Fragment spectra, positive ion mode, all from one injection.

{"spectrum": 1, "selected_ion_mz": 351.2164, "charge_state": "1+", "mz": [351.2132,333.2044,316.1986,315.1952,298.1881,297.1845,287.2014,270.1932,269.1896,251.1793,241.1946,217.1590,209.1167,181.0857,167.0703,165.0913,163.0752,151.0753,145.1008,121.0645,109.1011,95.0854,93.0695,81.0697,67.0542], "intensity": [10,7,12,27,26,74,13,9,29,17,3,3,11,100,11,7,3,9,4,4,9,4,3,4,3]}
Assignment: C20H31O5+; most likely C20H30O5 as [M+H]+. No structure assigned. Estimated probability 0.98. RT = 601 s.
Peak assignments: m/z 81.0697 C6H9+; m/z 109.1011 C8H13+; m/z 151.0753 C9H11O2+; m/z 165.0913 C10H13O2+ (C10H18O3 lost); m/z 167.0703 C9H11O3+ (C11H20O2 lost); m/z 181.0857 C10H13O3+ (C10H18O2 lost); m/z 209.1167 C12H17O3+ (C8H14O2 lost); m/z 251.1793 C19H23+ (CH8O5 lost); m/z 269.1896 C19H25O+ (CH6O4 lost); m/z 287.2014 C19H27O2+ (CH2O2 + H2O lost); m/z 297.1845 C20H25O2+ (3 H2O lost); m/z 315.1952 C20H27O3+ (2 H2O lost); m/z 333.2044 C20H29O4+ (H2O lost); m/z 351.2132 precursor

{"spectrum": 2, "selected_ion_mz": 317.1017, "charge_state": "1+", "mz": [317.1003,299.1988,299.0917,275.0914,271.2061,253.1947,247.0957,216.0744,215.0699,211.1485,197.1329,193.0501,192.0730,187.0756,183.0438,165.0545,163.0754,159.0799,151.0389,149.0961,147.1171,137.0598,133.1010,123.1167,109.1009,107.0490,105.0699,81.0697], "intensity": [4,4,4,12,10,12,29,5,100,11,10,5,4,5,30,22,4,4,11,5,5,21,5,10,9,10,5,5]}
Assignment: C17H17O6+; most likely C17H16O6 as [M+H]+. No structure assigned. Estimated probability 0.91. RT = 596 s.
Peak assignments: m/z 81.0697 C6H9+; m/z 105.0699 C8H9+; m/z 107.0490 C7H7O+; m/z 133.1010 C10H13+ (C7H4O6 lost); m/z 137.0598 C8H9O2+ (C9H8O4 lost); m/z 149.0961 C10H13O+ (C7H4O5 lost); m/z 151.0389 C8H7O3+ (C9H10O3 lost); m/z 159.0799 C11H11O+ (C6H6O5 lost); m/z 165.0545 C9H9O3+ (C8H8O3 lost); m/z 183.0438 C12H7O2+ (C5H10O4 lost); m/z 187.0756 C12H11O2+ (C5H6O4 lost); m/z 193.0501 C10H9O4+ (C7H8O2 lost); m/z 215.0699 C13H11O3+ (C4H6O3 lost); m/z 247.0957 C14H15O4+ (C3H2O2 lost); m/z 275.0914 C15H15O5+ (C2H2O lost); m/z 299.0917 C17H15O5+ (H2O lost); m/z 317.1003 precursor

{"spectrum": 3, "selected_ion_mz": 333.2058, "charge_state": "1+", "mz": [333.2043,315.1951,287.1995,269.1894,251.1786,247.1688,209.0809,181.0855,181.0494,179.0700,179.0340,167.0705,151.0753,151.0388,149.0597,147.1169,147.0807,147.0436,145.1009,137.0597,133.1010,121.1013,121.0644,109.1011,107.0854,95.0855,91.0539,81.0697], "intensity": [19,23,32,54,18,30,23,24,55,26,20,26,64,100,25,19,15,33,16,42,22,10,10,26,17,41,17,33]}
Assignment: The ion is C20H29O4+. Estimated probability 0.99. RT = 598 s.
Peak assignments: m/z 81.0697 C6H9+; m/z 91.0539 C7H7+; m/z 95.0855 C7H11+; m/z 107.0854 C8H11+; m/z 109.1011 C8H13+; m/z 121.0644 C8H9O+; m/z 121.1013 C9H13+; m/z 133.1010 C10H13+; m/z 137.0597 C8H9O2+ (C12H20O2 lost); m/z 145.1009 C11H13+ (C9H16O4 lost); m/z 147.0436 C9H7O2+ (C11H22O2 lost); m/z 147.0807 C10H11O+ (C10H18O3 lost); m/z 147.1169 C11H15+ (C9H14O4 lost); m/z 149.0597 C9H9O2+ (C11H20O2 lost); m/z 151.0388 C8H7O3+ (C12H22O lost); m/z 151.0753 C9H11O2+ (C11H18O2 lost); m/z 167.0705 C9H11O3+ (C11H18O lost); m/z 179.0340 C9H7O4+ (C11H22 lost); m/z 179.0700 C10H11O3+ (C10H18O lost); m/z 181.0494 C9H9O4+ (C11H20 lost); m/z 181.0855 C10H13O3+ (C10H16O lost); m/z 209.0809 C11H13O4+ (C9H16 lost); m/z 247.1688 C16H23O2+ (C4H6O2 lost); m/z 251.1786 C19H23+ (CH6O4 lost); m/z 269.1894 C19H25O+ (CH2O2 + H2O lost); m/z 287.1995 C19H27O2+ (CH2O2 lost); m/z 315.1951 C20H27O3+ (H2O lost); m/z 333.2043 precursor

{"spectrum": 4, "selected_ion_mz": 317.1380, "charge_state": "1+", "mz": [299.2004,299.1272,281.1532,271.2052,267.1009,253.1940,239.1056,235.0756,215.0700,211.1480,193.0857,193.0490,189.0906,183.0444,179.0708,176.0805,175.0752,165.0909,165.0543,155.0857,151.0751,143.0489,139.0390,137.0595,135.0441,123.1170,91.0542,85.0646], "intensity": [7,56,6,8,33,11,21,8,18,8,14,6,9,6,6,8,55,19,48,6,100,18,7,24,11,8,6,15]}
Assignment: The ion is C18H21O5+. Estimated probability 0.95. RT = 602 s.
Peak assignments: m/z 85.0646 C5H9O+; m/z 91.0542 C7H7+; m/z 123.1170 C9H15+ (C9H6O5 lost); m/z 135.0441 C8H7O2+ (C10H14O3 lost); m/z 137.0595 C8H9O2+ (C10H12O3 lost); m/z 139.0390 C7H7O3+ (C11H14O2 lost); m/z 143.0489 C10H7O+ (C8H14O4 lost); m/z 151.0751 C9H11O2+ (C9H10O3 lost); m/z 155.0857 C12H11+ (C6H10O5 lost); m/z 165.0543 C9H9O3+ (C9H12O2 lost); m/z 165.0909 C10H13O2+ (C8H8O3 lost); m/z 175.0752 C11H11O2+ (C7H10O3 lost); m/z 179.0708 C10H11O3+ (C8H10O2 lost); m/z 183.0444 C12H7O2+ (C6H14O3 lost); m/z 189.0906 C12H13O2+ (C6H8O3 lost); m/z 193.0490 C10H9O4+ (C8H12O lost); m/z 193.0857 C11H13O3+ (C7H8O2 lost); m/z 211.1480 C16H19+ (C2H2O5 lost); m/z 215.0700 C13H11O3+ (C5H10O2 lost); m/z 235.0756 C16H11O2+ (C2H10O3 lost); m/z 239.1056 C16H15O2+ (C2H6O3 lost); m/z 267.1009 C17H15O3+ (CH6O2 lost); m/z 299.1272 C18H19O4+ (H2O lost)

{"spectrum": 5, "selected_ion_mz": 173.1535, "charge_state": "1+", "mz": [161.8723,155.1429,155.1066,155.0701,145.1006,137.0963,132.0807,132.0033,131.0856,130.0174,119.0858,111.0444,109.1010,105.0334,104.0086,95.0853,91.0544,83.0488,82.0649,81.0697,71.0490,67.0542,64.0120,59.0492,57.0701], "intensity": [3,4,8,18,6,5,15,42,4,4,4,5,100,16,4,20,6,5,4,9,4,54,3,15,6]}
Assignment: C10H21O2+; most likely C10H20O2 as [M+H]+. No structure assigned. Estimated probability 0.98. RT = 605 s.
Peak assignments: m/z 57.0701 C4H9+ (C6H12O2 lost); m/z 59.0492 C3H7O+ (C7H14O lost); m/z 67.0542 C5H7+ (C5H14O2 lost); m/z 81.0697 C6H9+ (C4H12O2 lost); m/z 83.0488 C5H7O+ (C5H14O lost); m/z 95.0853 C7H11+ (C3H10O2 lost); m/z 109.1010 C8H13+ (C2H8O2 lost); m/z 155.1429 C10H19O+ (H2O lost)
Candidates for C10H20O2 [M+H]+, with the chance of each: Terpin, CC1(O)CCC(C(C)(C)O)CC1 (7%); P-Menthane-3,8-diol, CC1CCC(C(C)(C)O)C(O)C1 (3%); other (90%)

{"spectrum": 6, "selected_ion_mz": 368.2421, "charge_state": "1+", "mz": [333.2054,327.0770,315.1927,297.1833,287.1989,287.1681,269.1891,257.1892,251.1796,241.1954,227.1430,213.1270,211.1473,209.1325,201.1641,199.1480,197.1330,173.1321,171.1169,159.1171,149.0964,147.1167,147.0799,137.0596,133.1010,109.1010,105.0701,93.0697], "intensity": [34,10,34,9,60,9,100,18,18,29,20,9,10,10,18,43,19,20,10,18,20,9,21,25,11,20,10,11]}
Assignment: C20H34NO5+; most likely C20H30O5 as [M+NH4]+. No structure assigned. Estimated probability 0.94. RT = 604 s.
Peak assignments: m/z 93.0697 C7H9+; m/z 105.0701 C8H9+; m/z 109.1010 C8H13+; m/z 133.1010 C10H13+; m/z 137.0596 C8H9O2+; m/z 147.0799 C10H11O+; m/z 147.1167 C11H15+; m/z 149.0964 C10H13O+; m/z 159.1171 C12H15+; m/z 171.1169 C13H15+ (C7H19NO5 lost); m/z 173.1321 C13H17+ (C7H17NO5 lost); m/z 197.1330 C15H17+ (C5H17NO5 lost); m/z 199.1480 C15H19+ (C5H15NO5 lost); m/z 201.1641 C15H21+ (C5H13NO5 lost); m/z 241.1954 C18H25+ (C2H9NO5 lost); m/z 251.1796 C19H23+ (CH11NO5 lost); m/z 257.1892 C18H25O+ (C2H9NO4 lost); m/z 269.1891 C19H25O+ (CH9NO4 lost); m/z 287.1989 C19H27O2+ (CH7NO3 lost); m/z 297.1833 C20H25O2+ (H9NO3 lost); m/z 315.1927 C20H27O3+ (2 H2O + NH3 lost); m/z 333.2054 C20H29O4+ (H2O + NH3 lost)

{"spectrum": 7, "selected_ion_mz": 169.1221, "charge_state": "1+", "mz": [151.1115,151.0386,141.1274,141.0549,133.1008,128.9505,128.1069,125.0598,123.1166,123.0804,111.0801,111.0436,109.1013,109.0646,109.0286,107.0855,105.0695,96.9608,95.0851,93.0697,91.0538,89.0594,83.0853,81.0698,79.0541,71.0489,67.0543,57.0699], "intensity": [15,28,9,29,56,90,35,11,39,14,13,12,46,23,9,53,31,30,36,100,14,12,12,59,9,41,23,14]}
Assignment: C10H17O2+; most likely C10H16O2 as [M+H]+. No structure assigned. Estimated probability 0.93. RT = 586 s.
Peak assignments: m/z 57.0699 C4H9+ (C6H8O2 lost); m/z 67.0543 C5H7+ (C5H10O2 lost); m/z 71.0489 C4H7O+ (C6H10O lost); m/z 79.0541 C6H7+ (C4H10O2 lost); m/z 81.0698 C6H9+ (C4H8O2 lost); m/z 83.0853 C6H11+ (C4H6O2 lost); m/z 91.0538 C7H7+ (C3H10O2 lost); m/z 93.0697 C7H9+ (C3H8O2 lost); m/z 95.0851 C7H11+ (C3H6O2 lost); m/z 105.0695 C8H9+ (C2H8O2 lost); m/z 107.0855 C8H11+ (C2H6O2 lost); m/z 109.0646 C7H9O+ (C3H8O lost); m/z 109.1013 C8H13+ (C2H4O2 lost); m/z 111.0436 C6H7O2+ (C4H10 lost); m/z 111.0801 C7H11O+ (C3H6O lost); m/z 123.0804 C8H11O+ (C2H6O lost); m/z 123.1166 C9H15+ (CH2O2 lost); m/z 125.0598 C7H9O2+ (C3H8 lost); m/z 133.1008 C10H13+ (2 H2O lost); m/z 141.1274 C9H17O+ (CO lost); m/z 151.1115 C10H15O+ (H2O lost)

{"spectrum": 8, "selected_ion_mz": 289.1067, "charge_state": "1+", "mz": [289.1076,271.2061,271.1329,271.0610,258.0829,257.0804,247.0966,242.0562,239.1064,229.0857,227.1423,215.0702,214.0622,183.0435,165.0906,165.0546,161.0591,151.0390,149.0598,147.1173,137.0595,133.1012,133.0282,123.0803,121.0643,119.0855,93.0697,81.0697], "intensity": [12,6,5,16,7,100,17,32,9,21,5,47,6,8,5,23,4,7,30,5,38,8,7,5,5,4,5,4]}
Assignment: C16H17O5+; most likely C16H16O5 as [M+H]+. No structure assigned. Estimated probability 0.84. RT = 600 s.
Peak assignments: m/z 93.0697 C7H9+ (C9H8O5 lost); m/z 119.0855 C9H11+ (C7H6O5 lost); m/z 121.0643 C8H9O+ (C8H8O4 lost); m/z 123.0803 C8H11O+ (C8H6O4 lost); m/z 133.0282 C8H5O2+ (C8H12O3 lost); m/z 133.1012 C10H13+ (C6H4O5 lost); m/z 137.0595 C8H9O2+ (C8H8O3 lost); m/z 149.0598 C9H9O2+ (C7H8O3 lost); m/z 151.0390 C8H7O3+ (C8H10O2 lost); m/z 161.0591 C10H9O2+ (C6H8O3 lost); m/z 165.0546 C9H9O3+ (C7H8O2 lost); m/z 165.0906 C10H13O2+ (C6H4O3 lost); m/z 183.0435 C12H7O2+ (C4H10O3 lost); m/z 215.0702 C13H11O3+ (C3H6O2 lost); m/z 229.0857 C14H13O3+ (C2H4O2 lost); m/z 247.0966 C14H15O4+ (C2H2O lost); m/z 257.0804 C15H13O4+ (CH4O lost); m/z 289.1076 precursor

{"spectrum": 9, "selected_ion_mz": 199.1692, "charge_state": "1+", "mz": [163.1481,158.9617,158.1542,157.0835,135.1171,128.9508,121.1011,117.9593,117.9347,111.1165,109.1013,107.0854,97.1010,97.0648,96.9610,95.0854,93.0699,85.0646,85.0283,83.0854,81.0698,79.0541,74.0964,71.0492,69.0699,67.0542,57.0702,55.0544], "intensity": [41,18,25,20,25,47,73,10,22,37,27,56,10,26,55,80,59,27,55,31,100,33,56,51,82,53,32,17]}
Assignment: C12H23O2+; most likely C12H22O2 as [M+H]+. No structure assigned. Estimated probability 0.92. RT = 593 s.
Peak assignments: m/z 55.0544 C4H7+ (C8H16O2 lost); m/z 57.0702 C4H9+ (C8H14O2 lost); m/z 67.0542 C5H7+ (C7H16O2 lost); m/z 69.0699 C5H9+ (C7H14O2 lost); m/z 71.0492 C4H7O+ (C8H16O lost); m/z 79.0541 C6H7+ (C6H16O2 lost); m/z 81.0698 C6H9+ (C6H14O2 lost); m/z 83.0854 C6H11+ (C6H12O2 lost); m/z 85.0283 C4H5O2+ (C8H18 lost); m/z 85.0646 C5H9O+ (C7H14O lost); m/z 93.0699 C7H9+ (C5H14O2 lost); m/z 95.0854 C7H11+ (C5H12O2 lost); m/z 97.0648 C6H9O+ (C6H14O lost); m/z 97.1010 C7H13+ (C5H10O2 lost); m/z 107.0854 C8H11+ (C4H12O2 lost); m/z 109.1013 C8H13+ (C4H10O2 lost); m/z 111.1165 C8H15+ (C4H8O2 lost); m/z 121.1011 C9H13+ (C3H10O2 lost); m/z 135.1171 C10H15+ (C2H8O2 lost); m/z 163.1481 C12H19+ (2 H2O lost)

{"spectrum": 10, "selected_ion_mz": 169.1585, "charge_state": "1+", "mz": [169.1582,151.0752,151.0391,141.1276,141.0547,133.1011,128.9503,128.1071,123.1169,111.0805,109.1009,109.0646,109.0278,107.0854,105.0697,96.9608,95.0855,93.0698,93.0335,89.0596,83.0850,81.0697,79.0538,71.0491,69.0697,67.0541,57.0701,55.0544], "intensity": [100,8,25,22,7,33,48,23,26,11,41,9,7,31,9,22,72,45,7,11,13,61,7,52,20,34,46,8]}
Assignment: The ion is C11H21O+. Estimated probability 0.98. RT = 603 s.
Peak assignments: m/z 55.0544 C4H7+ (C7H14O lost); m/z 57.0701 C4H9+ (C7H12O lost); m/z 67.0541 C5H7+ (C6H14O lost); m/z 69.0697 C5H9+ (C6H12O lost); m/z 71.0491 C4H7O+ (C7H14 lost); m/z 79.0538 C6H7+ (C5H14O lost); m/z 81.0697 C6H9+ (C5H12O lost); m/z 83.0850 C6H11+ (C5H10O lost); m/z 95.0855 C7H11+ (C4H10O lost); m/z 107.0854 C8H11+ (C3H10O lost); m/z 109.1009 C8H13+ (C3H8O lost); m/z 111.0805 C7H11O+ (C4H10 lost); m/z 123.1169 C9H15+ (C2H6O lost); m/z 141.1276 C9H17O+ (C2H4 lost); m/z 169.1582 precursor

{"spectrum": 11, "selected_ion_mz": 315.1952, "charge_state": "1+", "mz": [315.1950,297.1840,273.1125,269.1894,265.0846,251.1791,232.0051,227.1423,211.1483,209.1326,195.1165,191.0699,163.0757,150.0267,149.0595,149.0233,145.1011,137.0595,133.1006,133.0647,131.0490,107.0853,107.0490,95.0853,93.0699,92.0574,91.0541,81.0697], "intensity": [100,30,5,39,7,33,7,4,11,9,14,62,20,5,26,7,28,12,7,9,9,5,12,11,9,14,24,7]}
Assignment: The ion is C20H27O3+. Estimated probability 0.99. RT = 597 s.
Peak assignments: m/z 81.0697 C6H9+; m/z 91.0541 C7H7+; m/z 93.0699 C7H9+; m/z 95.0853 C7H11+; m/z 107.0490 C7H7O+; m/z 107.0853 C8H11+; m/z 131.0490 C9H7O+ (C11H20O2 lost); m/z 133.0647 C9H9O+ (C11H18O2 lost); m/z 133.1006 C10H13+ (C10H14O3 lost); m/z 137.0595 C8H9O2+ (C12H18O lost); m/z 145.1011 C11H13+ (C9H14O3 lost); m/z 149.0233 C8H5O3+ (C12H22 lost); m/z 149.0595 C9H9O2+ (C11H18O lost); m/z 163.0757 C10H11O2+ (C10H16O lost); m/z 191.0699 C11H11O3+ (C9H16 lost); m/z 195.1165 C15H15+ (C5H12O3 lost); m/z 209.1326 C16H17+ (C4H10O3 lost); m/z 211.1483 C16H19+ (C4H8O3 lost); m/z 227.1423 C16H19O+ (C4H8O2 lost); m/z 251.1791 C19H23+ (CH2O2 + H2O lost); m/z 269.1894 C19H25O+ (CH2O2 lost); m/z 297.1840 C20H25O2+ (H2O lost); m/z 315.1950 precursor

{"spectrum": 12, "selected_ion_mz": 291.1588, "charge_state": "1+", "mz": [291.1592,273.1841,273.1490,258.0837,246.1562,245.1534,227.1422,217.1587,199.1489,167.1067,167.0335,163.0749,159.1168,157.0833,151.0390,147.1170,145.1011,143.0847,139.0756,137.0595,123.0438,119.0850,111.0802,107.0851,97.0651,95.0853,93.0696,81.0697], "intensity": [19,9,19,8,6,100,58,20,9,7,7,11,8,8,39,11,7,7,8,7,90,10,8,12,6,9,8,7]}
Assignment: C17H23O4+; most likely C17H22O4 as [M+H]+. No structure assigned. Estimated probability 0.93. RT = 602 s.
Peak assignments: m/z 81.0697 C6H9+; m/z 93.0696 C7H9+ (C10H14O4 lost); m/z 95.0853 C7H11+ (C10H12O4 lost); m/z 97.0651 C6H9O+ (C11H14O3 lost); m/z 107.0851 C8H11+ (C9H12O4 lost); m/z 111.0802 C7H11O+ (C10H12O3 lost); m/z 119.0850 C9H11+ (C8H12O4 lost); m/z 123.0438 C7H7O2+ (C10H16O2 lost); m/z 137.0595 C8H9O2+ (C9H14O2 lost); m/z 139.0756 C8H11O2+ (C9H12O2 lost); m/z 143.0847 C11H11+ (C6H12O4 lost); m/z 145.1011 C11H13+ (C6H10O4 lost); m/z 147.1170 C11H15+ (C6H8O4 lost); m/z 151.0390 C8H7O3+ (C9H16O lost); m/z 159.1168 C12H15+ (C5H8O4 lost); m/z 163.0749 C10H11O2+ (C7H12O2 lost); m/z 167.0335 C8H7O4+ (C9H16 lost); m/z 167.1067 C10H15O2+ (C7H8O2 lost); m/z 199.1489 C15H19+ (C2H4O4 lost); m/z 217.1587 C15H21O+ (C2H2O3 lost); m/z 227.1422 C16H19O+ (CH2O2 + H2O lost); m/z 245.1534 C16H21O2+ (CH2O2 lost); m/z 273.1490 C17H21O3+ (H2O lost); m/z 291.1592 precursor
Candidates for C17H22O4 [M+H]+, with the chance of each: CC1(C(=O)O)CCCC2(C)C3CCC(=O)C=C3C(=O)CC12 (11%); other (89%)

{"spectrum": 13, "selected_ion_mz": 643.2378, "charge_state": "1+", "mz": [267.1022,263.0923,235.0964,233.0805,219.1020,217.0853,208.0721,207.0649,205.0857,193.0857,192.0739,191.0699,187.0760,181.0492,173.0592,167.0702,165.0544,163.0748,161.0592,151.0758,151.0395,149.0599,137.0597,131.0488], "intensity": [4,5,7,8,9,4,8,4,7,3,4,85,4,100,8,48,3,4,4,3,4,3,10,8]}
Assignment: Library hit: HDPP-syringaresinol; C33H38O13; [M+H]+; c1c(C2OCC3C(c4cc(OC)c(O)c(OC)c4)OCC23)cc(OC)c(OC(CO)C(=O)c2cc(OC)c(O)c(OC)c2)c1OC. RT = 595 s.
Peak assignments: m/z 131.0488 C9H7O+; m/z 137.0597 C8H9O2+; m/z 149.0599 C9H9O2+; m/z 151.0395 C8H7O3+; m/z 161.0592 C10H9O2+; m/z 163.0748 C10H11O2+; m/z 165.0544 C9H9O3+; m/z 167.0702 C9H11O3+; m/z 173.0592 C11H9O2+; m/z 181.0492 C9H9O4+; m/z 187.0760 C12H11O2+; m/z 191.0699 C11H11O3+; m/z 193.0857 C11H13O3+; m/z 205.0857 C12H13O3+; m/z 207.0649 C11H11O4+; m/z 217.0853 C13H13O3+; m/z 219.1020 C13H15O3+; m/z 233.0805 C13H13O4+; m/z 235.0964 C13H15O4+; m/z 263.0923 C14H15O5+; m/z 267.1022 C17H15O3+

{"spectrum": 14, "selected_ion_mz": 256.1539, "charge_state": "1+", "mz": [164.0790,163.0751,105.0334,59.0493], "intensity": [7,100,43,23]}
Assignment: C13H22NO4+; most likely C13H18O4 as [M+NH4]+. No structure assigned. Class: Benzene and substituted derivatives. Estimated probability 0.99. RT = 602 s.
Peak assignments: m/z 59.0493 C3H7O+ (C10H15NO3 lost); m/z 105.0334 C7H5O+ (C6H17NO3 lost); m/z 163.0751 C10H11O2+ (C3H11NO2 lost)
Candidates for C13H18O4 [M+NH4]+, with the chance of each: 1-(2-hydroxypropoxy)propan-2-yl benzoate, CC(O)COCC(C)OC(=O)c1ccccc1 (13%); 1-(1-hydroxypropan-2-yloxy)propan-2-yl benzoate, CC(CO)OCC(C)OC(=O)c1ccccc1 (10%); 2-(2-hydroxypropoxy)propyl benzoate, CC(O)COC(C)COC(=O)c1ccccc1 (4%); 2-(1-hydroxypropan-2-yloxy)propyl benzoate, CC(CO)OC(C)COC(=O)c1ccccc1 (3%); other (70%)

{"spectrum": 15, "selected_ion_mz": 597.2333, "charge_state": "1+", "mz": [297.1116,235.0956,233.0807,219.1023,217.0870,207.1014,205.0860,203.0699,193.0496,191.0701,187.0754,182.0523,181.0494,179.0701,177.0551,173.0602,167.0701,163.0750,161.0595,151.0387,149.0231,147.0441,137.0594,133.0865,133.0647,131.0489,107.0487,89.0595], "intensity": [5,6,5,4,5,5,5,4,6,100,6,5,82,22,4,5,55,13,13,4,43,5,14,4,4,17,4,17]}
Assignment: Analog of HDPP-syringaresinol (COc1cc(C(=O)C(CO)Oc2c(OC)cc(C3OCC4C(c5cc(OC)c(O)c(OC)c5)OCC34)cc2OC)cc(OC)c1O); mass difference -46.0055, -CH2O2. That gives C32H36O11 ([M+H]+). Treat the relationship as a lead only. RT = 592 s.
Peak assignments: m/z 107.0487 C7H7O+; m/z 131.0489 C9H7O+; m/z 133.0647 C9H9O+; m/z 137.0594 C8H9O2+; m/z 151.0387 C8H7O3+; m/z 161.0595 C10H9O2+; m/z 163.0750 C10H11O2+; m/z 167.0701 C9H11O3+; m/z 173.0602 C11H9O2+; m/z 179.0701 C10H11O3+; m/z 181.0494 C9H9O4+; m/z 187.0754 C12H11O2+; m/z 191.0701 C11H11O3+; m/z 203.0699 C12H11O3+; m/z 205.0860 C12H13O3+; m/z 217.0870 C13H13O3+; m/z 219.1023 C13H15O3+; m/z 233.0807 C13H13O4+; m/z 235.0956 C13H15O4+; m/z 297.1116 C18H17O4+

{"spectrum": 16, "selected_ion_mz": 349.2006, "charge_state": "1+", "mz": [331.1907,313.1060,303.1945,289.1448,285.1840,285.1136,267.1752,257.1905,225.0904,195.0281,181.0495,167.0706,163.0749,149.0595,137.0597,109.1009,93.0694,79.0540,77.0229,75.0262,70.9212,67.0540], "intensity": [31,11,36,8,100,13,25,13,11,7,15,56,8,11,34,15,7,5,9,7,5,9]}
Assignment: C20H29O5+; most likely C20H28O5 as [M+H]+. No structure assigned. Estimated probability 0.87. RT = 586 s.
Peak assignments: m/z 67.0540 C5H7+; m/z 77.0229 C2H5O3+; m/z 79.0540 C6H7+; m/z 93.0694 C7H9+; m/z 109.1009 C8H13+; m/z 137.0597 C8H9O2+; m/z 149.0595 C9H9O2+; m/z 163.0749 C10H11O2+ (C10H18O3 lost); m/z 167.0706 C9H11O3+ (C11H18O2 lost); m/z 181.0495 C9H9O4+ (C11H20O lost); m/z 195.0281 C9H7O5+ (C11H22 lost); m/z 257.1905 C18H25O+ (C2H4O4 lost); m/z 267.1752 C19H23O+ (CH6O4 lost); m/z 285.1840 C19H25O2+ (CH2O2 + H2O lost); m/z 289.1448 C17H21O4+ (C3H8O lost); m/z 303.1945 C19H27O3+ (CH2O2 lost); m/z 331.1907 C20H27O4+ (H2O lost)

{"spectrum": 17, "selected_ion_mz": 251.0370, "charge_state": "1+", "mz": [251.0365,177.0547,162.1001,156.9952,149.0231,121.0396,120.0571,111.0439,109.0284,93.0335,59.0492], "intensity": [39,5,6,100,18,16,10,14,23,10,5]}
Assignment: Level 3: C12H10O4S | [M+H]+ | Bisphenol S or isomer | O=S(=O)(c1ccc(O)cc1)c1ccc(O)cc1. (Benzenoids > Benzene and substituted derivatives). RT = 586 s.
Peak assignments: m/z 93.0335 C6H5O+ (C6H6O3S lost); m/z 109.0284 C6H5O2+ (C6H6O2S lost); m/z 111.0439 C6H7O2+ (C6H4O2S lost); m/z 156.9952 C6H5O3S+ (C6H6O lost); m/z 251.0365 precursor

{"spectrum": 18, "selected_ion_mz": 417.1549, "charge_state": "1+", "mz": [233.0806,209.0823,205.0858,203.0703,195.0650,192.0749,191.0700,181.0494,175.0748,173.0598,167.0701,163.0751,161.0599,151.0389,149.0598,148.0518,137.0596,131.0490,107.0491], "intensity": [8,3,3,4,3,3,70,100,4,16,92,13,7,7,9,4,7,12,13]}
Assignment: The ion is C22H25O8+. Class: Furanoid lignans. Estimated probability 1.00. RT = 593 s.
Peak assignments: m/z 107.0491 C7H7O+; m/z 131.0490 C9H7O+; m/z 137.0596 C8H9O2+; m/z 149.0598 C9H9O2+; m/z 151.0389 C8H7O3+; m/z 161.0599 C10H9O2+; m/z 163.0751 C10H11O2+; m/z 167.0701 C9H11O3+; m/z 173.0598 C11H9O2+; m/z 181.0494 C9H9O4+; m/z 191.0700 C11H11O3+; m/z 233.0806 C13H13O4+ (C9H12O4 lost)

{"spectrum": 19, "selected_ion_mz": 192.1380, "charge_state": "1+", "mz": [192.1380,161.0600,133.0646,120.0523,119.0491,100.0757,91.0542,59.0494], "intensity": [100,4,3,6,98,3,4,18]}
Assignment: The ion is C12H18NO+. Class: Benzene and substituted derivatives. Estimated probability 1.00. RT = 603 s.
Peak assignments: m/z 59.0494 C3H7O+ (C9H11N lost); m/z 119.0491 C8H7O+ (C4H11N lost); m/z 192.1380 precursor

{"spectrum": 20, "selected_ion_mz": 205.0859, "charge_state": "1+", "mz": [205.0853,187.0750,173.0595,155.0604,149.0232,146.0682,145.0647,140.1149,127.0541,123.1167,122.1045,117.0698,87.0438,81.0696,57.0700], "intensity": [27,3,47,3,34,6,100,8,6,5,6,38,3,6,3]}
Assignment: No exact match. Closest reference: Sinapyl alcohol, COc1cc(C=CCO)cc(OC)c1O ([M+H-H2O]+ 193.0859), shifted by +12.0000 (+C). Ion formula C12H13O3+. The formula is firmer than the structure. RT = 587 s.
Peak assignments: m/z 81.0696 C6H9+ (C6H4O3 lost); m/z 117.0698 C9H9+ (C3H4O3 lost); m/z 127.0541 C10H7+ (C2H6O3 lost); m/z 145.0647 C10H9O+ (C2H4O2 lost); m/z 173.0595 C11H9O2+ (CH4O lost); m/z 205.0853 precursor

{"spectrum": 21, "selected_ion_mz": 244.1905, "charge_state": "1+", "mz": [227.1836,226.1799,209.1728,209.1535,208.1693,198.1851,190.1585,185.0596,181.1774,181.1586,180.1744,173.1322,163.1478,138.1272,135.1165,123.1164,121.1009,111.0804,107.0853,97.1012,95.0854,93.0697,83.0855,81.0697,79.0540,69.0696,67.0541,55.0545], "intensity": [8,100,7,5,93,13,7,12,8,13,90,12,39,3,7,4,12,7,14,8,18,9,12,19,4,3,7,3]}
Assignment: C13H26NO3+; most likely C13H25NO3 as [M+H]+. No structure assigned. Class: Fatty Acyls. Estimated probability 0.97. RT = 600 s.
Peak assignments: m/z 67.0541 C5H7+ (C8H19NO3 lost); m/z 81.0697 C6H9+ (C7H17NO3 lost); m/z 83.0855 C6H11+ (C7H15NO3 lost); m/z 93.0697 C7H9+ (C6H17NO3 lost); m/z 95.0854 C7H11+ (C6H15NO3 lost); m/z 97.1012 C7H13+ (C6H13NO3 lost); m/z 107.0853 C8H11+ (C5H15NO3 lost); m/z 111.0804 C7H11O+ (C6H15NO2 lost); m/z 121.1009 C9H13+ (C4H13NO3 lost); m/z 135.1165 C10H15+ (C3H11NO3 lost); m/z 163.1478 C12H19+ (CH7NO3 lost); m/z 173.1322 C13H17+ (H9NO3 lost); m/z 180.1744 C12H22N+ (CH2O2 + H2O lost); m/z 181.1586 C12H21O+ (CH5NO2 lost); m/z 190.1585 C13H20N+ (3 H2O lost); m/z 198.1851 C12H24NO+ (CH2O2 lost); m/z 208.1693 C13H22NO+ (2 H2O lost); m/z 209.1535 C13H21O2+ (H2O + NH3 lost); m/z 226.1799 C13H24NO2+ (H2O lost)
Candidates for C13H25NO3 [M+H]+, with the chance of each: 13-amino-13-oxotridecanoic acid, NC(=O)CCCCCCCCCCCC(=O)O (in silico) (21%); other (79%)

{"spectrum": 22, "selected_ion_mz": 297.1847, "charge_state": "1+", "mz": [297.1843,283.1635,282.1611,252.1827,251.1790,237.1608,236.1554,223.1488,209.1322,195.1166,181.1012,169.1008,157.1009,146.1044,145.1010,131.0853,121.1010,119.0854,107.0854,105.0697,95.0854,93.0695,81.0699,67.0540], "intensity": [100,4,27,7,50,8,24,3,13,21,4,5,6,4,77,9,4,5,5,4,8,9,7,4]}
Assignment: The ion is C20H25O2+. Class: Prenol lipids. Estimated probability 1.00. RT = 600 s.
Peak assignments: m/z 67.0540 C5H7+; m/z 81.0699 C6H9+; m/z 93.0695 C7H9+; m/z 95.0854 C7H11+; m/z 105.0697 C8H9+ (C12H16O2 lost); m/z 107.0854 C8H11+ (C12H14O2 lost); m/z 119.0854 C9H11+ (C11H14O2 lost); m/z 121.1010 C9H13+ (C11H12O2 lost); m/z 131.0853 C10H11+ (C10H14O2 lost); m/z 145.1010 C11H13+ (C9H12O2 lost); m/z 157.1009 C12H13+ (C8H12O2 lost); m/z 169.1008 C13H13+ (C7H12O2 lost); m/z 181.1012 C14H13+ (C6H12O2 lost); m/z 195.1166 C15H15+ (C5H10O2 lost); m/z 209.1322 C16H17+ (C4H8O2 lost); m/z 223.1488 C17H19+ (C3H6O2 lost); m/z 251.1790 C19H23+ (CH2O2 lost); m/z 297.1843 precursor

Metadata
The study covers: Bacteria, Fungi
Mass spectrometer: Q Exactive Plus
Study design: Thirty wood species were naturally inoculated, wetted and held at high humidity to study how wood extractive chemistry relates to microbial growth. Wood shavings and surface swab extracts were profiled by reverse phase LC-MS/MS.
Material: wood shavings extract
Extract: 50% methanol soak
Method: reverse phase LC-MS/MS, Q Exactive Plus
Dataset: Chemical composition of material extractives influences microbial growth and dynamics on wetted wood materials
